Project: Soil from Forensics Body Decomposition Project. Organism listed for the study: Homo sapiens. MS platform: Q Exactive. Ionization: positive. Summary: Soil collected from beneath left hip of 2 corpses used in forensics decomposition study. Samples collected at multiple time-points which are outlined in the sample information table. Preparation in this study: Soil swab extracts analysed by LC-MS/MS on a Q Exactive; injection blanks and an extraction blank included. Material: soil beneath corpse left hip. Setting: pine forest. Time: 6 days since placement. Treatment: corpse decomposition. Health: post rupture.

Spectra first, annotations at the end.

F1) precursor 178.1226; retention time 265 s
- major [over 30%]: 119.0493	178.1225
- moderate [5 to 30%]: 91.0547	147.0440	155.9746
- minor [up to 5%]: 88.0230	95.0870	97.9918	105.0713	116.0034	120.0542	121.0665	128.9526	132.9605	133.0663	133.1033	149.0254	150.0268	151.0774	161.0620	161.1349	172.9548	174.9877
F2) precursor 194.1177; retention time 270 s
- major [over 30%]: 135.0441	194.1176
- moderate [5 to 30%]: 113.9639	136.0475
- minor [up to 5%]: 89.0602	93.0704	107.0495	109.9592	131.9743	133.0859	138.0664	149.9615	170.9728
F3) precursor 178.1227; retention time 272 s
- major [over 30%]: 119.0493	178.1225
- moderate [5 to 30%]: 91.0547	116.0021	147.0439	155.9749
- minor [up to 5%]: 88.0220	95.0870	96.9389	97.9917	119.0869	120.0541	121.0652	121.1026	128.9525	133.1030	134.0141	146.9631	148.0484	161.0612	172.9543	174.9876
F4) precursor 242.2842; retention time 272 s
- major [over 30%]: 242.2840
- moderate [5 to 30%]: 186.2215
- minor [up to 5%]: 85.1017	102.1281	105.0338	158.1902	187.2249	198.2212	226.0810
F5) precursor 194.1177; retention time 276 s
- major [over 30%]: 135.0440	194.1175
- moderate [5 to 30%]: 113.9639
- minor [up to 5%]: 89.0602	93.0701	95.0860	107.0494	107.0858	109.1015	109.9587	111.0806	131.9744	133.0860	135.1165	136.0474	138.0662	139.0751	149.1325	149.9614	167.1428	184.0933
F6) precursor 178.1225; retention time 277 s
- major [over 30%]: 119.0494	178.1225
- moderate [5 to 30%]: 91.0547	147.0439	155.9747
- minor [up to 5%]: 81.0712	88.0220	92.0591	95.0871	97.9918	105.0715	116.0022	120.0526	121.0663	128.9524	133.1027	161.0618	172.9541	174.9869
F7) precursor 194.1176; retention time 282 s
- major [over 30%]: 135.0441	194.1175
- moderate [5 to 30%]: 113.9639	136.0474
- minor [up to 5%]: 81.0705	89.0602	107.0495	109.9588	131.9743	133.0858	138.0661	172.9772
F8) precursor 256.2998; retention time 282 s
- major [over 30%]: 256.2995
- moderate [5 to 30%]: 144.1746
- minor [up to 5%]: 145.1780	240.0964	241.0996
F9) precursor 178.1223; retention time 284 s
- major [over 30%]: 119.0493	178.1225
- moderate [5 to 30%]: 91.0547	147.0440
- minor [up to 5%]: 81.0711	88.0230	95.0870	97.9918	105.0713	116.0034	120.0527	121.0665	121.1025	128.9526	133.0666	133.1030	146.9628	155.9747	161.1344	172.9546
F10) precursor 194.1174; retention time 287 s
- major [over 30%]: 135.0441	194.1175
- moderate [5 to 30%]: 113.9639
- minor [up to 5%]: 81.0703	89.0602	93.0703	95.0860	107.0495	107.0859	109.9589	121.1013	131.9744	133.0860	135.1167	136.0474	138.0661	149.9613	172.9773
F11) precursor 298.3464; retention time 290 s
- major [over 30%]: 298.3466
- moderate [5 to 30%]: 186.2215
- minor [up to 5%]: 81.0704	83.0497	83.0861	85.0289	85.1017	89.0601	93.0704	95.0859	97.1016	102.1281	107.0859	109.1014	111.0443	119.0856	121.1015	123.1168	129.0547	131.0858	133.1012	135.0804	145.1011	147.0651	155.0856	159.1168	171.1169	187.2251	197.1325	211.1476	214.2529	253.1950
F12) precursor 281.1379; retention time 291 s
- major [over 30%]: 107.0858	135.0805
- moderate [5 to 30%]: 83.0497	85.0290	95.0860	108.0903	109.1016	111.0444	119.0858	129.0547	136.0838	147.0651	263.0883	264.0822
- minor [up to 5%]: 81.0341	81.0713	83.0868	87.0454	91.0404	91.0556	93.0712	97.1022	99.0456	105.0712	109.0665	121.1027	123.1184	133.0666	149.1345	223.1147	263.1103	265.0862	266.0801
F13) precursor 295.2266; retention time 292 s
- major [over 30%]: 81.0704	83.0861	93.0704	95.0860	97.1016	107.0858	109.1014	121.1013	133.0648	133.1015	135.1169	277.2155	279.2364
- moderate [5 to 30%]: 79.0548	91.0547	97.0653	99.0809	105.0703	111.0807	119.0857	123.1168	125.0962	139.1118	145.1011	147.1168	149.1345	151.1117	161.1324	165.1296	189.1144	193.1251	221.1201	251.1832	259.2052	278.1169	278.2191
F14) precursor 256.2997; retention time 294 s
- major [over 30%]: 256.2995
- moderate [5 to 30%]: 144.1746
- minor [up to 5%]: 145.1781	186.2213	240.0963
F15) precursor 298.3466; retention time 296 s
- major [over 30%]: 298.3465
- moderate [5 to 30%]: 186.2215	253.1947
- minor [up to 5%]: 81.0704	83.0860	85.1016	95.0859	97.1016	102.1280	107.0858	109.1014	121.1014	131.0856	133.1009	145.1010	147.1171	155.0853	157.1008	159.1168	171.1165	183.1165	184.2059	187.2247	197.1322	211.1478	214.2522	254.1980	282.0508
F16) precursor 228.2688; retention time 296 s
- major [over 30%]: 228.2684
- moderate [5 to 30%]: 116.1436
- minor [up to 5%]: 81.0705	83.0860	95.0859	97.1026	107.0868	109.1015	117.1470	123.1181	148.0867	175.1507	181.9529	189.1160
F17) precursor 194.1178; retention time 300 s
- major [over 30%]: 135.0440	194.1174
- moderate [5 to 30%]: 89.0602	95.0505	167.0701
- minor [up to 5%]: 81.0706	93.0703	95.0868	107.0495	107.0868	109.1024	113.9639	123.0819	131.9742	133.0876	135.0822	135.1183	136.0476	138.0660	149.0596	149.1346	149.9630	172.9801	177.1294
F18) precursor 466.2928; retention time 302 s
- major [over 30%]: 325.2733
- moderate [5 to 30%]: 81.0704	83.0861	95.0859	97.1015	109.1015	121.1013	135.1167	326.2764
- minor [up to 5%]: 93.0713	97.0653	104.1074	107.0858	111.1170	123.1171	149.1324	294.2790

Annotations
F1 (178.1226): The ion is C11H16NO+.
Peak formulas, by exact mass: 178.1225 precursor; 119.0493 C8H7O+; 91.0547 C7H7+
F2 (194.1177): The ion is C11H16NO2+.
Peak formulas, by exact mass: 194.1176 precursor; 135.0441 C8H7O2+; 107.0495 C7H7O+
F3 (178.1227): The ion is C11H16NO+.
Peak formulas, by exact mass: 178.1225 precursor; 121.0652 C8H9O+; 119.0493 C8H7O+; 91.0547 C7H7+
F4 (242.2842): The ion is C16H36N+. Class: Organonitrogen compounds.
Peak formulas, by exact mass: 242.2840 precursor; 198.2212 C13H28N+; 186.2215 C12H28N+; 158.1902 C10H24N+; 102.1281 C6H16N+; 85.1017 C6H13+
F5 (194.1177): The ion is C11H16NO2+.
Peak formulas, by exact mass: 194.1175 precursor; 135.0440 C8H7O2+; 109.1015 C8H13+; 107.0494 C7H7O+
F6 (178.1225): The ion is C11H16NO+.
Peak formulas, by exact mass: 178.1225 precursor; 119.0494 C8H7O+; 91.0547 C7H7+
F7 (194.1176): The ion is C11H16NO2+.
Peak formulas, by exact mass: 194.1175 precursor; 135.0441 C8H7O2+; 107.0495 C7H7O+
F8 (256.2998): The ion is C17H38N+. Class: Organonitrogen compounds. Estimated probability 0.98.
Peak formulas, by exact mass: 256.2995 precursor; 144.1746 C9H22N+
F9 (178.1223): The ion is C11H16NO+.
Peak formulas, by exact mass: 178.1225 precursor; 119.0493 C8H7O+; 91.0547 C7H7+
F10 (194.1174): The ion is C11H16NO2+. Estimated probability 0.99.
Peak formulas, by exact mass: 194.1175 precursor; 135.0441 C8H7O2+; 107.0495 C7H7O+
F11 (298.3464): The ion is C20H44N+. Class: Organonitrogen compounds. Estimated probability 0.97.
Peak formulas, by exact mass: 298.3466 precursor; 186.2215 C12H28N+; 102.1281 C6H16N+; 97.1016 C7H13+; 85.1017 C6H13+; 83.0861 C6H11+
F12 (281.1379): The ion is C15H21O5+.
Possible structures for C15H22O6 [M+H-H2O]+ (probability): Cc1ccc(C2OC(CO)C(O)C(C(O)CO)O2)cc1C, p=0.09; Cc1ccc(C2OCC(O)C(C(O)C(O)CO)O2)c(C)c1, p=0.05; none of these, p=0.86
Peak formulas, by exact mass: 147.0651 C6H11O4+; 135.0805 C9H11O+; 129.0547 C6H9O3+; 119.0858 C9H11+; 111.0444 C6H7O2+; 109.1016 C8H13+; 107.0858 C8H11+; 95.0860 C7H11+; 85.0290 C4H5O2+; 83.0497 C5H7O+; 81.0341 C5H5O+
F13 (295.2266): No confident match or formula.
F14 (256.2997): The ion is C17H38N+. Class: Organonitrogen compounds. Estimated probability 1.00.
Peak formulas, by exact mass: 256.2995 precursor; 186.2213 C12H28N+; 144.1746 C9H22N+
F15 (298.3466): The ion is C20H44N+. Class: Organonitrogen compounds. Estimated probability 0.92.
Peak formulas, by exact mass: 298.3465 precursor; 186.2215 C12H28N+; 102.1280 C6H16N+; 85.1016 C6H13+; 83.0860 C6H11+
F16 (228.2688): The ion is C15H34N+. Class: Organonitrogen compounds. Estimated probability 1.00.
Peak formulas, by exact mass: 228.2684 precursor; 116.1436 C7H18N+; 83.0860 C6H11+
F17 (194.1178): The ion is C11H16NO2+.
Possible structures for C11H16NO2 [M]+ (probability): (4-carboxyphenyl)methyl-trimethylazanium, C[N+](C)(C)Cc1ccc(C(=O)O)cc1, p=0.09; C[N+](C)(C)CC(=O)c1ccc(O)cc1 (in silico), p=0.05; none of these, p=0.86
Peak formulas, by exact mass: 194.1174 precursor; 149.0596 C9H9O2+; 135.0440 C8H7O2+; 107.0495 C7H7O+; 93.0703 C7H9+
F18 (466.2928): lysophosphatidylethanolamine; LPE 17:1; C22H44NO7P; [M+H]+.
Peak formulas, by exact mass: 325.2733 C20H37O3+; 135.1167 C10H15+; 121.1013 C9H13+; 109.1015 C8H13+; 107.0858 C8H11+; 97.1015 C7H13+; 95.0859 C7H11+; 83.0861 C6H11+; 81.0704 C6H9+
